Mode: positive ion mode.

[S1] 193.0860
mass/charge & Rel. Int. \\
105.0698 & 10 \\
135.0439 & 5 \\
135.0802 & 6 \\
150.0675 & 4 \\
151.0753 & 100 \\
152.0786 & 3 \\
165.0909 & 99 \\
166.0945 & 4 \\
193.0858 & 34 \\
The ion is C11H13O3+. (p = 1.00). Retention 233 s.
Annotated peaks: 105.0698: C8H9+ loss of C3H4O3; 135.0439: C8H7O2+ loss of C3H6O; 135.0802: C9H11O+ loss of C2H2O2; 151.0753: C9H11O2+ loss of C2H2O; 165.0909: C10H13O2+ loss of CO; 193.0858: precursor

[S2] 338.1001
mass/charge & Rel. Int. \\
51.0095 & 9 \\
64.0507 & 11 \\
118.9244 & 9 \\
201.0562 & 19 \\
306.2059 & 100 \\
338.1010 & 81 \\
No confident match or formula. Retention 273 s.

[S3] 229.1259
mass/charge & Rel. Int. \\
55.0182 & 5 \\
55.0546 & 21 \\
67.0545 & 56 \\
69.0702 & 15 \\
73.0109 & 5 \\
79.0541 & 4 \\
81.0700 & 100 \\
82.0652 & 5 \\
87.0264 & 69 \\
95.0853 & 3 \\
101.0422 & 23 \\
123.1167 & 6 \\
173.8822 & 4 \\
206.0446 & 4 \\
The ion is C12H21O2S+. (p = 0.99). Retention 260 s.
Annotated peaks: 55.0182: C3H3O+; 55.0546: C4H7+; 67.0545: C5H7+; 69.0702: C5H9+; 73.0109: C3H5S+; 81.0700: C6H9+; 87.0264: C4H7S+; 101.0422: C5H9S+; 123.1167: C9H15+

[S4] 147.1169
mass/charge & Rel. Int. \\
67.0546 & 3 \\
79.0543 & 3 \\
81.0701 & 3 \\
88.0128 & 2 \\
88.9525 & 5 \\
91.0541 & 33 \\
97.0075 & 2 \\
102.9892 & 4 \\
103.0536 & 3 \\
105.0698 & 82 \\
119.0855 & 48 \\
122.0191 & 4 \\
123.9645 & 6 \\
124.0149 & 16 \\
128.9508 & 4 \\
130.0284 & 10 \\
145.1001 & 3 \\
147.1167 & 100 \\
The ion is C11H15+. (p = 1.00). Retention 254 s.
Annotated peaks: 81.0701: C6H9+ loss of C5H6; 91.0541: C7H7+ loss of C4H8; 105.0698: C8H9+ loss of C3H6; 119.0855: C9H11+ loss of C2H4; 147.1167: precursor

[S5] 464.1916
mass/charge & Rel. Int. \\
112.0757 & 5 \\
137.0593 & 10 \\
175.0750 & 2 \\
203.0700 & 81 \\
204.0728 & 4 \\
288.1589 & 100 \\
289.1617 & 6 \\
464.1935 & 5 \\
Ion C23H30NO9+, likely [M+H]+ of C23H29NO9; structure open. Class: Organooxygen compounds. (p = 0.99). Retention 224 s.
Possible structures for C23H29NO9 [M+H]+ (probability): COc1cc(C=CC=CC(=O)N2CCCCC2)ccc1OC1OC(C(=O)O)C(O)C(O)C1O (in silico) (21%); COc1ccc(C=CC=CC(=O)N2CCCCC2)cc1OC1OC(C(=O)O)C(O)C(O)C1O (in silico) (3%); none of these (76%)
Annotated peaks: 112.0757: C6H10NO+; 137.0593: C8H9O2+; 203.0700: C12H11O3+; 288.1589: C17H22NO3+; 464.1935: precursor

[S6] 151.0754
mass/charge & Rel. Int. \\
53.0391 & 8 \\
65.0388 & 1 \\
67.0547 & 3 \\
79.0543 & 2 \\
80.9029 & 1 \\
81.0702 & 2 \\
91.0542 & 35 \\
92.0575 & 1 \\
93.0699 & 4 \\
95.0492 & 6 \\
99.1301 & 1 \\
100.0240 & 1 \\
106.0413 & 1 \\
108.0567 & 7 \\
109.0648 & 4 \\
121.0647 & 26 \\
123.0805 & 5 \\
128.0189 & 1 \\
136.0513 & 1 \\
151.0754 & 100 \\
The ion is C9H11O2+. Class: Benzene and substituted derivatives. Possibly formed in the source. (p = 1.00). Retention 235 s.
Annotated peaks: 53.0391: C4H5+ loss of C5H6O2; 67.0547: C5H7+ loss of C4H4O2; 79.0543: C6H7+ loss of C3H4O2; 81.0702: C6H9+ loss of C3H2O2; 91.0542: C7H7+ loss of C2H4O2; 93.0699: C7H9+ loss of C2H2O2; 95.0492: C6H7O+ loss of C3H4O; 108.0567: C7H8O+•; 109.0648: C7H9O+ loss of C2H2O; 121.0647: C8H9O+ loss of CH2O; 123.0805: C8H11O+ loss of CO; 151.0754: precursor

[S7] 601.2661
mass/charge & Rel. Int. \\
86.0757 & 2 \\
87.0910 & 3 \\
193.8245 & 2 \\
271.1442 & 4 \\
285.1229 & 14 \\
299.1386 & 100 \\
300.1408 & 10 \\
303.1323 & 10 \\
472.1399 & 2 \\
The ion is C33H37N4O7+. Class: Tetrapyrroles and derivatives. (p = 0.95). Retention 255 s.
Annotated peaks: 285.1229: C16H17N2O3+; 299.1386: C17H19N2O3+

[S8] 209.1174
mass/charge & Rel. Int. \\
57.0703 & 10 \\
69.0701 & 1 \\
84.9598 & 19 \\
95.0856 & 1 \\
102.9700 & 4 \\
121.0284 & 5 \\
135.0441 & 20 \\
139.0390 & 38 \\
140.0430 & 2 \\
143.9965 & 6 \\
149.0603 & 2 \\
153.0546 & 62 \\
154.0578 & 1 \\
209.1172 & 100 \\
The ion is C12H17O3+. (p = 1.00). Retention 269 s.
Possible structures for C12H16O3 [M+H]+ (probability): 1-(2,4-dihydroxyphenyl)-3-methylpentan-1-one, CCC(C)CC(=O)c1ccc(O)cc1O (11%); 1-(2,4-dihydroxyphenyl)-3,3-dimethylbutan-1-one, CC(C)(C)CC(=O)c1ccc(O)cc1O (3%); none of these (86%)
Annotated peaks: 57.0703: C4H9+; 121.0284: C7H5O2+ loss of C5H12O; 135.0441: C8H7O2+ loss of C4H10O; 139.0390: C7H7O3+ loss of C5H10; 153.0546: C8H9O3+ loss of C4H8; 209.1172: precursor

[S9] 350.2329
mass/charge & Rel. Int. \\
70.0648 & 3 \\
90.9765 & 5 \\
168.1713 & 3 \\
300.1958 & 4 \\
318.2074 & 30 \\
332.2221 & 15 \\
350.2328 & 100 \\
Ion C20H32NO4+, likely [M+H]+ of C20H31NO4; structure open. (p = 0.87). Retention 229 s.
Annotated peaks: 70.0648: C4H8N+; 300.1958: C19H26NO2+ loss of CH6O2; 318.2074: C19H28NO3+ loss of CH4O; 332.2221: C20H30NO3+ loss of H2O; 350.2328: precursor

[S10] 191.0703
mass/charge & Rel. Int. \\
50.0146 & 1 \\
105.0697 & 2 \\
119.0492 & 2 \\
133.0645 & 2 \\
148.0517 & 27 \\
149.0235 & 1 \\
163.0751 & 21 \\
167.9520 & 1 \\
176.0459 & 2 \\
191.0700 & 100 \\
The ion is C11H11O3+. (p = 1.00). Retention 252 s.
Annotated peaks: 105.0697: C8H9+ loss of C3H2O3; 119.0492: C8H7O+ loss of C3H4O2; 133.0645: C9H9O+ loss of C2H2O2; 148.0517: C9H8O2+•; 149.0235: C8H5O3+ loss of C3H6; 163.0751: C10H11O2+ loss of CO; 191.0700: precursor

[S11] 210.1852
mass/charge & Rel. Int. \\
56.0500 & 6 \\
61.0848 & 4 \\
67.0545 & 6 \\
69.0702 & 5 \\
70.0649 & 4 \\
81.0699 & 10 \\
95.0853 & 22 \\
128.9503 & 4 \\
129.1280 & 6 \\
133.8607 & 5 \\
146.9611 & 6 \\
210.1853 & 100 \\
The ion is C13H24NO+. (p = 1.00). Retention 220 s.
Possible structures for C13H23NO [M+H]+ (probability): N-prop-2-ynyldecanamide, C#CCNC(=O)CCCCCCCCC (13%); none of these (87%)
Annotated peaks: 56.0500: C3H6N+; 67.0545: C5H7+; 69.0702: C5H9+; 70.0649: C4H8N+; 81.0699: C6H9+; 95.0853: C7H11+; 129.1280: C8H17O+ loss of C5H7N; 210.1853: precursor

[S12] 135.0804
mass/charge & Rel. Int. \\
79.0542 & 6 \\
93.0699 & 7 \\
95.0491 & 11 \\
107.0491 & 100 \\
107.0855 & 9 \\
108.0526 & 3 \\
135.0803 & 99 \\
The ion is C9H11O+. Class: Phenol ethers. (p = 1.00). Retention 239 s.
Annotated peaks: 79.0542: C6H7+ loss of C3H4O; 93.0699: C7H9+ loss of C2H2O; 95.0491: C6H7O+ loss of C3H4; 107.0491: C7H7O+ loss of C2H4; 107.0855: C8H11+ loss of CO; 135.0803: precursor

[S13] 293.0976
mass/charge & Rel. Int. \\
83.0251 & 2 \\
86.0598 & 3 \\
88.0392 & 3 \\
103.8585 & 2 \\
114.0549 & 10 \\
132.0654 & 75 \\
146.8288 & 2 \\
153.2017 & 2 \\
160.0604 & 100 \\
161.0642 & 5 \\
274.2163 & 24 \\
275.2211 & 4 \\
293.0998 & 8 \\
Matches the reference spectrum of EDTA. Formula C10H16N2O8, ion [M+H]+, structure O=C(O)CN(CCN(CC(=O)O)CC(=O)O)CC(=O)O. Class: Organic acids and derivatives > Carboxylic acids and derivatives. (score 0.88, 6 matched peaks). Retention 260 s.
Annotated peaks: 86.0598: C4H8NO+; 88.0392: C3H6NO2+; 114.0549: C5H8NO2+; 132.0654: C5H10NO3+; 160.0604: C6H10NO4+; 293.0998: precursor

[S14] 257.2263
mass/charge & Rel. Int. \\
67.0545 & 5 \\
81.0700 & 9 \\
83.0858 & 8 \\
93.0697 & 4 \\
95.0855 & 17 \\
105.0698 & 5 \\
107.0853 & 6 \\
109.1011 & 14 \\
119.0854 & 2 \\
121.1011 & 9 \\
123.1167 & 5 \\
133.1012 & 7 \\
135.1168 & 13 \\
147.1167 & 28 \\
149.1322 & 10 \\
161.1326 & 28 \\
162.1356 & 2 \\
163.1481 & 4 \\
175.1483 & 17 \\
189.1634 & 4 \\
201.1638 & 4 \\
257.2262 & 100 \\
The ion is C19H29+. (p = 1.00). Retention 267 s.
Possible structures (probability): Androstane-3,17-diol, CC12CCC3C(CCC4CC(O)CCC43C)C1CCC2O as [M+H-2H2O]+ (17%); CC12CCCC1C1CC=C3CC(O)CCC3(C)C1CC2 as [M+H-H2O]+ (9%); CC12CCCC=C1CCC1C2CCC2(C)C(O)CCC12 as [M+H-H2O]+ (9%); none of these (65%)
Annotated peaks: 67.0545: C5H7+; 81.0700: C6H9+; 83.0858: C6H11+; 93.0697: C7H9+; 95.0855: C7H11+; 105.0698: C8H9+; 107.0853: C8H11+; 109.1011: C8H13+; 119.0854: C9H11+; 121.1011: C9H13+; 123.1167: C9H15+; 133.1012: C10H13+; 135.1168: C10H15+; 147.1167: C11H15+; 149.1322: C11H17+; 161.1326: C12H17+ loss of C7H12; 163.1481: C12H19+ loss of C7H10; 175.1483: C13H19+ loss of C6H10; 189.1634: C14H21+ loss of C5H8; 201.1638: C15H21+ loss of C4H8; 257.2262: precursor

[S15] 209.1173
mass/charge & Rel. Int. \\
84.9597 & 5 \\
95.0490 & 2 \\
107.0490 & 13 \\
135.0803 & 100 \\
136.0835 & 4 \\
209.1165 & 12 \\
The ion is C12H17O3+. (p = 0.99). Retention 238 s.
Annotated peaks: 107.0490: C7H7O+; 135.0803: C9H11O+ loss of C3H6O2; 209.1165: precursor

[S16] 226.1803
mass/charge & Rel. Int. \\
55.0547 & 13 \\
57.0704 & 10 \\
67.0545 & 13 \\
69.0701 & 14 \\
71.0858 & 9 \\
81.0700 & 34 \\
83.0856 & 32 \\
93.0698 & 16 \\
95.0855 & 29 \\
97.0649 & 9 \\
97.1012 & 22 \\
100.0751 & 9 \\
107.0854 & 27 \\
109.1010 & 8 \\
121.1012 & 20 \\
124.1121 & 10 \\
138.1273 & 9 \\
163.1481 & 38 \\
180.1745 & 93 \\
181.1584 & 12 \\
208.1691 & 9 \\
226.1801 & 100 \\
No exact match. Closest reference: FA 13:1;O2 ([M+H-H2O]+ 227.1642), shifted by -0.9840 (+HN -O). Ion formula C13H24NO2+. Suggests O replaced by NH (such as acid to amide). The scaffold is a hypothesis. Retention 257 s.
Annotated peaks: 55.0547: C4H7+; 57.0704: C4H9+; 67.0545: C5H7+; 69.0701: C5H9+; 71.0858: C5H11+; 81.0700: C6H9+; 83.0856: C6H11+; 93.0698: C7H9+; 95.0855: C7H11+; 97.0649: C6H9O+; 97.1012: C7H13+; 100.0751: C5H10NO+; 107.0854: C8H11+; 109.1010: C8H13+; 121.1012: C9H13+; 124.1121: C8H14N+; 138.1273: C9H16N+ loss of C4H8O2; 163.1481: C12H19+ loss of CH5NO2; 180.1745: C12H22N+ loss of CH2O2; 181.1584: C12H21O+ loss of CH3NO; 226.1801: precursor

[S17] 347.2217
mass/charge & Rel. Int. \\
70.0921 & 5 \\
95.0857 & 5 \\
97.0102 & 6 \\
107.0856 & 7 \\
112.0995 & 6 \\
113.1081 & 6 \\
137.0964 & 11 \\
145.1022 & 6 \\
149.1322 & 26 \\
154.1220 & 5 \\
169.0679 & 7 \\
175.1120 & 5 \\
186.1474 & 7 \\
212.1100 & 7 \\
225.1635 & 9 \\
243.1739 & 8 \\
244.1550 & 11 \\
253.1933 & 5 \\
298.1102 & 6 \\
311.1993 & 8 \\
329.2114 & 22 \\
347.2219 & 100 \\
The ion is C21H31O4+. (p = 0.98). Retention 223 s.
Possible structures for C21H32O5 [M+H-H2O]+ (probability): Tetrahydrocortisone, CC12CCC(O)CC1CCC1C2C(=O)CC2(C)C1CCC2(O)C(=O)CO (30%); none of these (70%)
Annotated peaks: 95.0857: C7H11+; 107.0856: C8H11+; 137.0964: C9H13O+; 149.1322: C11H17+; 175.1120: C12H15O+; 225.1635: C17H21+; 243.1739: C17H23O+; 311.1993: C21H27O2+ loss of 2 H2O; 329.2114: C21H29O3+ loss of H2O; 347.2219: precursor

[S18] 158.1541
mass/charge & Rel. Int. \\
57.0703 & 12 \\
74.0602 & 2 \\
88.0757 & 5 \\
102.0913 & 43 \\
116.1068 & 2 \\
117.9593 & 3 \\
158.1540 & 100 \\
Ion C9H20NO+, likely [M+H]+ of C9H19NO; structure open. (p = 0.99). Retention 275 s.
Annotated peaks: 57.0703: C4H9+; 74.0602: C3H8NO+ loss of C6H12; 88.0757: C4H10NO+ loss of C5H10; 102.0913: C5H12NO+ loss of C4H8; 116.1068: C6H14NO+ loss of C3H6; 158.1540: precursor

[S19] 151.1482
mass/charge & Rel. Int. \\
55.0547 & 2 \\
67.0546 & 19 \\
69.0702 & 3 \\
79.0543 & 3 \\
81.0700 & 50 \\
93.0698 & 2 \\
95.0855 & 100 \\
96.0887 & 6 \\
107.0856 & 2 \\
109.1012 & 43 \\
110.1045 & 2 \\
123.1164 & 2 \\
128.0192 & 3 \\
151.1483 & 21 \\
The ion is C11H19+. (p = 1.00). Retention 282 s.
Annotated peaks: 67.0546: C5H7+ loss of C6H12; 81.0700: C6H9+ loss of C5H10; 95.0855: C7H11+ loss of C4H8; 109.1012: C8H13+ loss of C3H6; 151.1483: precursor

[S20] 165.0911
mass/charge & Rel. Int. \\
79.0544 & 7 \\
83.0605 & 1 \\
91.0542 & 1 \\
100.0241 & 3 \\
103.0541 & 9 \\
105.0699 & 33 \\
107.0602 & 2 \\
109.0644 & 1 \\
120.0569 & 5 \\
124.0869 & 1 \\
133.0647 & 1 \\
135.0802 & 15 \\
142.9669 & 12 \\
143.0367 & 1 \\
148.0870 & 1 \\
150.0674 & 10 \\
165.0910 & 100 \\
The ion is C10H13O2+. Possibly formed in the source. (p = 1.00). Retention 233 s.
Annotated peaks: 79.0544: C6H7+ loss of C4H6O2; 103.0541: C8H7+ loss of C2H6O2; 105.0699: C8H9+ loss of C2H4O2; 120.0569: C8H8O+•; 135.0802: C9H11O+ loss of CH2O; 150.0674: C9H10O2+•; 165.0910: precursor

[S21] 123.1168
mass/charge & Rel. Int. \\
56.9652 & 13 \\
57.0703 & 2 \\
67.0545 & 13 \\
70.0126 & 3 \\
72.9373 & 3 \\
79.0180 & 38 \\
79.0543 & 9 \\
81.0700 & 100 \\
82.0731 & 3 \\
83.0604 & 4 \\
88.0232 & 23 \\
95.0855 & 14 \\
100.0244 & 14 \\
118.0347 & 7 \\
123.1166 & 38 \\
The ion is C9H15+. (p = 1.00). Retention 226 s.
Annotated peaks: 67.0545: C5H7+ loss of C4H8; 79.0543: C6H7+ loss of C3H8; 81.0700: C6H9+ loss of C3H6; 95.0855: C7H11+ loss of C2H4; 123.1166: precursor

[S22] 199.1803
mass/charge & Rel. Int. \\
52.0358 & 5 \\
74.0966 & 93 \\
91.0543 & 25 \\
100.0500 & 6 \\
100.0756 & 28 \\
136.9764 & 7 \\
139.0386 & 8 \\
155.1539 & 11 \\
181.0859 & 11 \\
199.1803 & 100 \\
Ion C11H23N2O+, likely [M+H]+ of C11H22N2O; structure open. Class: Organic carbonic acids and derivatives. (p = 0.91). Retention 222 s.
Possible structures for C11H22N2O [M+H]+ (probability): 3-cyclohexyl-1,1-diethylurea, CCN(CC)C(=O)NC1CCCCC1 (13%); none of these (87%)
Annotated peaks: 74.0966: C4H12N+; 91.0543: C7H7+; 100.0756: C5H10NO+ loss of C6H13N; 155.1539: C9H19N2+ loss of C2H4O; 199.1803: precursor

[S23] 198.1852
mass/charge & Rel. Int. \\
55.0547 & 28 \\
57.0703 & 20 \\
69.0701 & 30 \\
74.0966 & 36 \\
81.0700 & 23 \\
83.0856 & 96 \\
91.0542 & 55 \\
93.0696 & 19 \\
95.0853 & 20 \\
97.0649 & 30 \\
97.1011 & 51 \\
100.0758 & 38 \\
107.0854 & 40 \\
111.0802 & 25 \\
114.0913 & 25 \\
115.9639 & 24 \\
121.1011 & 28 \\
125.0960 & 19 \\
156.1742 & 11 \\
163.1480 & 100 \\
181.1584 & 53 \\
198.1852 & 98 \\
The ion is C12H24NO+. Class: Fatty Acyls. (p = 1.00). Retention 259 s.
Possible structures for C12H25NO2 [M+H-H2O]+ (probability): 3-hydroxydodecanamide, CCCCCCCCCC(O)CC(N)=O (7%); CCCCCCC(O)CCCCC(N)=O (in silico) (3%); none of these (90%)
Annotated peaks: 55.0547: C4H7+; 57.0703: C4H9+; 69.0701: C5H9+; 74.0966: C4H12N+; 81.0700: C6H9+; 83.0856: C6H11+; 91.0542: C7H7+; 93.0696: C7H9+; 95.0853: C7H11+; 97.0649: C6H9O+; 97.1011: C7H13+; 100.0758: C5H10NO+ loss of C7H14; 107.0854: C8H11+ loss of C4H13NO; 111.0802: C7H11O+ loss of C5H13N; 114.0913: C6H12NO+ loss of C6H12; 121.1011: C9H13+ loss of C3H11NO; 125.0960: C8H13O+ loss of C4H11N; 156.1742: C10H22N+ loss of C2H2O; 163.1480: C12H19+ loss of H2O + NH3; 181.1584: C12H21O+ loss of NH3; 198.1852: precursor

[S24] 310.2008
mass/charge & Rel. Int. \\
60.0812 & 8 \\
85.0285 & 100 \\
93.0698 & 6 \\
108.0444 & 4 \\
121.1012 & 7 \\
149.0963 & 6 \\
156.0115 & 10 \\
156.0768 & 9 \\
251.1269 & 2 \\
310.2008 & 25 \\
Level 3: CAR 10:3 | C17H27NO4 | [M+H]+. Retention 232 s.
Annotated peaks: 60.0812: C3H10N+; 85.0285: C4H5O2+; 93.0698: C7H9+; 121.1012: C9H13+; 149.0963: C10H13O+; 310.2008: precursor

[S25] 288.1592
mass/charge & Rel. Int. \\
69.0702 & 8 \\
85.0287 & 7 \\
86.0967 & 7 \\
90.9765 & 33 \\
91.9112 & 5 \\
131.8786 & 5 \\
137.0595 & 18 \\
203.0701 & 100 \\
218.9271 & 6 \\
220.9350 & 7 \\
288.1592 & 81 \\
The ion is C17H22NO3+. (p = 0.99). Retention 224 s.
Annotated peaks: 69.0702: C5H9+; 85.0287: C4H5O2+; 86.0967: C5H12N+; 137.0595: C8H9O2+; 203.0701: C12H11O3+ loss of C5H11N; 288.1592: precursor

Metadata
Sample origin: Homo sapiens
Acquired on: Q Exactive
Study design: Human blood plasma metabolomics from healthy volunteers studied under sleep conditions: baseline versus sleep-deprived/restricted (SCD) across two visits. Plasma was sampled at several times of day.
Material: blood plasma
Clinical group: healthy baseline
Method: C18 positive mode Q Exactive
Time: Visit1
Sampling clock time: 8:05
Extract: methanol-water (4:1)
Data set: ONR Primary - Human-Plasma
MassIVE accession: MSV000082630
